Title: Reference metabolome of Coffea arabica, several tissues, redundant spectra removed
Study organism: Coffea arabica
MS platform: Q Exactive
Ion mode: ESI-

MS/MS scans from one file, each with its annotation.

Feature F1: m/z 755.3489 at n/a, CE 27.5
strong (>30%): 711.359 [C36H55O14- (loss of CO2)]
medium (5-30%): 59.014 [C2H3O2-] 61.988 71.014 [C3H3O2-] 73.029 [C3H5O2-] 85.029 [C4H5O2-] 87.009 [C3H3O3-] 89.024 [C3H5O3-] 101.024 [C4H5O3-] 101.061 [C5H9O2-] 113.024 [C5H5O3-] 191.056 [C7H11O6-] 609.291 [C31H45O12-] 712.362
weak (<5%): 103.040 115.040 115.076 131.035 [C5H7O4-] 143.035 [C6H7O4-] 163.061 301.180 627.299
Identity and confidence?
C37H55O16-; most likely C37H56O16 as [M-H]-. No structure assigned.

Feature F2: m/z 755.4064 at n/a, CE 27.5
strong (>30%): 59.014 [C2H3O2-] 71.014 [C3H3O2-] 191.056 [C7H11O6-] 651.395 [C32H59O13-] 669.406 [C32H61O14- (loss of C3H2O3)] 711.417 [C34H63O15- (loss of CO2)]
medium (5-30%): 73.029 [C3H5O2-] 83.014 [C4H3O2-] 85.029 [C4H5O2-] 89.024 [C3H5O3-] 93.034 [C6H5O-] 95.014 [C5H3O2-] 101.024 [C4H5O3-] 113.024 [C5H5O3-] 125.024 [C6H5O3-] 135.045 [C8H7O2-] 345.300 507.353 [C26H51O9-] 545.145 652.399 670.409 712.419
What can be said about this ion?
C35H63O17-; most likely C35H64O17 as [M-H]-. No structure assigned.

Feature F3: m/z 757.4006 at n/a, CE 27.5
strong (>30%): 61.988 169.123 [C10H17O2-]
medium (5-30%): 59.014 [C2H3O2-] 71.014 [C3H3O2-] 80.917 82.954 89.024 [C3H5O3-] 101.024 [C4H5O3-] 113.024 [C5H5O3-] 151.113 [C10H15O-] 171.102 [C9H15O3-] 209.118 [C12H17O3-] 213.113 [C11H17O4-] 235.082 [C9H15O7-] 253.093 [C9H17O8-] 277.217 [C18H29O2-] 289.180 [C18H25O3-] 307.192 [C18H27O4-] 397.135 [C15H25O12-] 449.203 [C20H33O11-] 697.333 739.392 [C38H59O14- (loss of H2O)]
Identity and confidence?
Ion formula C38H61O15-; adduct and structure open.

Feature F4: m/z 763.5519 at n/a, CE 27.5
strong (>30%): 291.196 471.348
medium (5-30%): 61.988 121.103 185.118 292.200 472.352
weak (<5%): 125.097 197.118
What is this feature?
Unknown.

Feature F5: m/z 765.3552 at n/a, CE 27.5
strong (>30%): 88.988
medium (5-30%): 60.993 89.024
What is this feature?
No confident match or formula.

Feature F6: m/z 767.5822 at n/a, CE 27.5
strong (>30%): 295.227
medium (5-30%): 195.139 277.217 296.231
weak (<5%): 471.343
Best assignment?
No annotation.

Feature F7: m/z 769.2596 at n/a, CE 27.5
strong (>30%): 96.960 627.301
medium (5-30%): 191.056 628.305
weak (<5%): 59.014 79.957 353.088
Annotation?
No annotation.

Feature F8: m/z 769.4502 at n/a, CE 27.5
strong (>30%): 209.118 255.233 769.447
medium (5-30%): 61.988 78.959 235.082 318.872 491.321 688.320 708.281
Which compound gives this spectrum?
Not annotated.

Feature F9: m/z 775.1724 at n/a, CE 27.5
strong (>30%): 191.056 [C7H11O6-] 301.035 [C15H9O7-] 331.045 [C16H11O8-] 421.077 [C19H17O11-]
medium (5-30%): 85.029 [C4H5O2-] 258.017 259.024 271.025 272.032 273.039 285.040 302.039 353.087 422.081
weak (<5%): 192.060 313.035 332.049 403.067
Best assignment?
Ion formula C35H35O20-; adduct and structure open. Likely class: Benzopyrans.

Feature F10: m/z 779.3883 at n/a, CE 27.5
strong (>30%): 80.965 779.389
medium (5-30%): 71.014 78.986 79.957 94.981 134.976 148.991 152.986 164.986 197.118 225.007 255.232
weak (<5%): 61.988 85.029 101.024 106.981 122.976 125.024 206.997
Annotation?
No annotation.

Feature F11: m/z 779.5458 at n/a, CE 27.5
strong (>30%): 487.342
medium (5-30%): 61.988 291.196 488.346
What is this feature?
No annotation.

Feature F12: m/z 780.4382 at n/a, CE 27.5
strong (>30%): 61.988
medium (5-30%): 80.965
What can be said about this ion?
No annotation.
